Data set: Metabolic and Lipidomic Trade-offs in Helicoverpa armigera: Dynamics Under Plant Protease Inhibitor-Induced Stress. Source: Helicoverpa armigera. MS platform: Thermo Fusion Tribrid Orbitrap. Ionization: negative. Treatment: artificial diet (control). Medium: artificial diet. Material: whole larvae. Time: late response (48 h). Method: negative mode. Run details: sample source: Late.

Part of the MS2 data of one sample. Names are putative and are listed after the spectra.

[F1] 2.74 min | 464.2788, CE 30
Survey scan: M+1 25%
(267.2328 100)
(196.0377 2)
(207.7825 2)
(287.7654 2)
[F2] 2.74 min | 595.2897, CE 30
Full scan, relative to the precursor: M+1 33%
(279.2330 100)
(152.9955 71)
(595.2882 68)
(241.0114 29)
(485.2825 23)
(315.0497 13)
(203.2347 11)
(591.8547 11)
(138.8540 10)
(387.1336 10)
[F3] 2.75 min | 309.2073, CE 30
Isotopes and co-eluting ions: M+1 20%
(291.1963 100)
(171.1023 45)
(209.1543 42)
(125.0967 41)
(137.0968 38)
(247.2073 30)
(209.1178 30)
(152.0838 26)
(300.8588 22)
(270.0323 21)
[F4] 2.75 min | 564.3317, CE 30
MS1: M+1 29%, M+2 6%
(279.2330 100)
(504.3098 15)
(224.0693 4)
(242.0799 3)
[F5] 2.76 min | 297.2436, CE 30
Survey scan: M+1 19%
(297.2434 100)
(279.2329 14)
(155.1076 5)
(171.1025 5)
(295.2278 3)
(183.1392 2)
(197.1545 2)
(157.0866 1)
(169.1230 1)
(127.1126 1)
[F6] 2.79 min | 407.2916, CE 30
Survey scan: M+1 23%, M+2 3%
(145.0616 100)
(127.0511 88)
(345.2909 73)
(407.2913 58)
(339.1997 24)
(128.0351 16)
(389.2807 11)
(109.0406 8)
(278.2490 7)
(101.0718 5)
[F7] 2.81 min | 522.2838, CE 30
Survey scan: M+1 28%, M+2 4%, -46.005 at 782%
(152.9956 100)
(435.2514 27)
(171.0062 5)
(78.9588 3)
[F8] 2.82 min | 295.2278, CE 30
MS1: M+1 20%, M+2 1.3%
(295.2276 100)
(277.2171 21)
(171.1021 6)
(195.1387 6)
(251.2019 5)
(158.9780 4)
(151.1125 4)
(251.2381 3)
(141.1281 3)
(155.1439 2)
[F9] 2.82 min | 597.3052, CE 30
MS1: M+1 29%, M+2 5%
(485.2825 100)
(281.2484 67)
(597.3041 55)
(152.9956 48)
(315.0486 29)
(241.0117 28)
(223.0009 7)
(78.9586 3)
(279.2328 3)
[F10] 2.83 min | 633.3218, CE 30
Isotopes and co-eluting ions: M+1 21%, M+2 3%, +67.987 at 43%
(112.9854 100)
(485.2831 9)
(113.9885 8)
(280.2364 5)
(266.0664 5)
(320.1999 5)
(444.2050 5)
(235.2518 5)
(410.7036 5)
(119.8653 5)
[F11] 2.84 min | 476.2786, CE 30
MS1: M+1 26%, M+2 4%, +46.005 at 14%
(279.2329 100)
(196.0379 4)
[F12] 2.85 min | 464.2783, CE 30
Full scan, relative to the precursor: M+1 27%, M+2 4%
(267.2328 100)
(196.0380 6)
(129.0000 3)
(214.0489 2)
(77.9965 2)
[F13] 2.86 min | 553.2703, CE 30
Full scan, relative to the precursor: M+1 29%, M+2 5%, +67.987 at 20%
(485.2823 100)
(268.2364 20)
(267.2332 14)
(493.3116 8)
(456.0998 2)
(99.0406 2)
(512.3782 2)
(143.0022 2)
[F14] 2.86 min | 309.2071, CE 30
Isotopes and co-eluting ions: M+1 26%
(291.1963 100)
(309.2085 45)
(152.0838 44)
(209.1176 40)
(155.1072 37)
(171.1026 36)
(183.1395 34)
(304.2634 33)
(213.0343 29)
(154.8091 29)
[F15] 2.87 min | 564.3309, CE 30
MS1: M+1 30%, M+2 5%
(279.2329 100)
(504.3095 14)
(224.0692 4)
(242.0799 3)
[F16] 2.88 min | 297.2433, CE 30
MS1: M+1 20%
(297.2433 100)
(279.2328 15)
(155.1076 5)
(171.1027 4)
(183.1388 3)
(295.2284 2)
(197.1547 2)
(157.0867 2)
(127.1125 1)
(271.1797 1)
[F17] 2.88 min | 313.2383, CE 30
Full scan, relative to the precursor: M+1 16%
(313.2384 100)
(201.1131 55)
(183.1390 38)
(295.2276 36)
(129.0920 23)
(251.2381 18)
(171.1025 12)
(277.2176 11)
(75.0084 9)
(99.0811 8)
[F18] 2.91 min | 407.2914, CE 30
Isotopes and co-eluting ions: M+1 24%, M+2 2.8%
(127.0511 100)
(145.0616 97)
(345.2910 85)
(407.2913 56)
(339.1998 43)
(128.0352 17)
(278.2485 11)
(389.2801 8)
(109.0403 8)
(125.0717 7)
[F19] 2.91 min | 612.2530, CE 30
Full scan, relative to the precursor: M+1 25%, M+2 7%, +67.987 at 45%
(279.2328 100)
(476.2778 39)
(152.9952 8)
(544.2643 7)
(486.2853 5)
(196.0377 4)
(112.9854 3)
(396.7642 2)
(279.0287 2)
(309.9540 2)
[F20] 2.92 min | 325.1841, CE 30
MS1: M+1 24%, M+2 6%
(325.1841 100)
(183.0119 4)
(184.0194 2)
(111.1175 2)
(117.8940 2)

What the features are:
F1 (464.2788): Lipid: LPE 17:1 (C22H44NO7P, [M-H]-). The chain is known only by its carbons and double bonds.
Fragment ions: 267.2328 = C17H31O2- (C5H12NO5P lost)
F2 (595.2897): lysophosphatidylinositol; LPI 18:2; C27H49O12P; [M-H]-.
Fragment ions: 152.9955 = C3H6O5P-; 241.0114 = C6H10O8P-; 279.2330 = C18H31O2-; 595.2882 = C27H48O12P- (precursor)
F3 (309.2073): Ion formula C18H29O4-; adduct and structure open.
Fragment ions: 125.0967 = C8H13O- (C10H16O3 lost); 137.0968 = C9H13O- (C9H16O3 lost); 152.0838 = C9H12O2-•; 171.1023 = C9H15O3- (C9H14O lost); 209.1178 = C12H17O3- (C6H12O lost); 209.1543 = C13H21O2- (C5H8O2 lost); 247.2073 = C17H27O- (CH2O3 lost); 291.1963 = C18H27O3- (H2O lost)
F4 (564.3317): Likely formula C26H50NO7P ([M+HCOO]-, ion C27H51NO9P-). Likely class: Glycerophospholipids.
Fragment ions: 279.2330 = C18H31O2-; 504.3098 = C25H47NO7P- (C2H4O2 lost)
F5 (297.2436): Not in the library, but it fragments like FA 18:2;O offset by +2.0157 = +H2. That gives C18H34O3 ([M-H]-). The formula is firmer than the structure.
Fragment ions: 127.1126 = C8H15O- (C10H18O2 lost); 155.1076 = C9H15O2- (C9H18O lost); 171.1025 = C9H15O3- (C9H18 lost); 197.1545 = C12H21O2- (C6H12O lost); 279.2329 = C18H31O2- (H2O lost); 297.2434 = C18H33O3- (precursor)
F6 (407.2916): Likely formula C23H40N2O4 ([M-H]-, ion C23H39N2O4-).
Fragment ions: 101.0718 = C4H9N2O-; 109.0406 = C5H5N2O-; 127.0511 = C5H7N2O2-; 128.0351 = C5H6NO3-; 145.0616 = C5H9N2O3-; 278.2490 = C18H32NO- (C5H7NO3 lost); 345.2909 = C22H37N2O- (CH2O3 lost); 389.2807 = C23H37N2O3- (H2O lost); 407.2913 = C23H39N2O4- (precursor)
F7 (522.2838): Ion formula C24H45NO9P-; adduct and structure open.
Fragment ions: 152.9956 = C3H6O5P-; 171.0062 = C3H8O6P-; 435.2514 = C21H40O7P- (C3H5NO2 lost)
F8 (295.2278): Ion formula C18H31O3-; adduct and structure open. Likely class: Fatty Acyls.
Fragment ions: 141.1281 = C9H17O- (C9H14O2 lost); 151.1125 = C10H15O- (C8H16O2 lost); 155.1439 = C10H19O- (C8H12O2 lost); 171.1021 = C9H15O3- (C9H16 lost); 195.1387 = C12H19O2- (C6H12O lost); 251.2019 = C16H27O2- (C2H4O lost); 251.2381 = C17H31O- (CO2 lost); 277.2171 = C18H29O2- (H2O lost); 295.2276 = C18H31O3- (precursor)
F9 (597.3052): Level 3: LPI 18:1 | C27H51O12P | [M-H]-.
Fragment ions: 152.9956 = C3H6O5P-; 223.0009 = C6H8O7P-; 241.0117 = C6H10O8P-; 281.2484 = C18H33O2-; 315.0486 = C9H16O10P-; 597.3041 = C27H50O12P- (precursor)
F10 (633.3218): No confident match or formula.
F11 (476.2786): Likely formula C23H44NO7P ([M-H]-, ion C23H43NO7P-). Likely class: Glycerophospholipids.
Fragment ions: 196.0379 = C5H11NO5P-; 279.2329 = C18H31O2- (C5H12NO5P lost)
F12 (464.2783): Fragments are those of a lysophosphatidylethanolamine. Mass fits LPE 17:1, C22H44NO7P, as [M-H]-.
Fragment ions: 196.0380 = C5H11NO5P-; 267.2328 = C17H31O2- (C5H12NO5P lost)
F13 (553.2703): No annotation.
F14 (309.2071): Ion formula C18H29O4-; adduct and structure open.
Fragment ions: 152.0838 = C9H12O2-•; 155.1072 = C9H15O2- (C9H14O2 lost); 171.1026 = C9H15O3- (C9H14O lost); 183.1395 = C11H19O2- (C7H10O2 lost); 209.1176 = C12H17O3- (C6H12O lost); 291.1963 = C18H27O3- (H2O lost); 309.2085 = C18H29O4- (precursor)
F15 (564.3309): Likely formula C26H50NO7P ([M+HCOO]-, ion C27H51NO9P-).
Fragment ions: 279.2329 = C18H31O2-; 504.3095 = C25H47NO7P- (C2H4O2 lost)
F16 (297.2433): Ion formula C18H33O3-; adduct and structure open.
Fragment ions: 127.1125 = C8H15O- (C10H18O2 lost); 155.1076 = C9H15O2- (C9H18O lost); 157.0867 = C8H13O3- (C10H20 lost); 171.1027 = C9H15O3- (C9H18 lost); 183.1388 = C11H19O2- (C7H14O lost); 197.1547 = C12H21O2- (C6H12O lost); 279.2328 = C18H31O2- (H2O lost); 297.2433 = C18H33O3- (precursor)
F17 (313.2383): Ion formula C18H33O4-; adduct and structure open.
Fragment ions: 75.0084 = C2H3O3-; 99.0811 = C6H11O-; 129.0920 = C7H13O2- (C11H20O2 lost); 171.1025 = C9H15O3- (C9H18O lost); 183.1390 = C11H19O2- (C7H14O2 lost); 201.1131 = C10H17O4- (C8H16 lost); 251.2381 = C17H31O- (CH2O3 lost); 277.2176 = C18H29O2- (2 H2O lost); 295.2276 = C18H31O3- (H2O lost); 313.2384 = C18H33O4- (precursor)
F18 (407.2914): Likely formula C23H40N2O4 ([M-H]-, ion C23H39N2O4-).
Fragment ions: 109.0403 = C5H5N2O-; 125.0717 = C6H9N2O-; 127.0511 = C5H7N2O2-; 128.0352 = C5H6NO3-; 145.0616 = C5H9N2O3-; 278.2485 = C18H32NO- (C5H7NO3 lost); 345.2910 = C22H37N2O- (CH2O3 lost); 389.2801 = C23H37N2O3- (H2O lost); 407.2913 = C23H39N2O4- (precursor)
F19 (612.2530): Unassigned.
F20 (325.1841): Likely formula C18H30O3S ([M-H]-, ion C18H29O3S-).
Possible structures for C18H30O3S [M-H]- (probability): Dodecylbenzenesulfonic acid, CCCCCCCCCCCCc1ccc(S(=O)(=O)O)cc1: 48%; 4-dodecan-3-ylbenzenesulfonic acid, CCCCCCCCCC(CC)c1ccc(S(=O)(=O)O)cc1: 11%; 4-dodecan-2-ylbenzenesulfonic acid, CCCCCCCCCCC(C)c1ccc(S(=O)(=O)O)cc1: 4%; something else: 37%
Fragment ions: 111.1175 = C8H15-; 183.0119 = C8H7O3S- (C10H22 lost); 184.0194 = C8H8O3S-•; 325.1841 = C18H29O3S- (precursor)
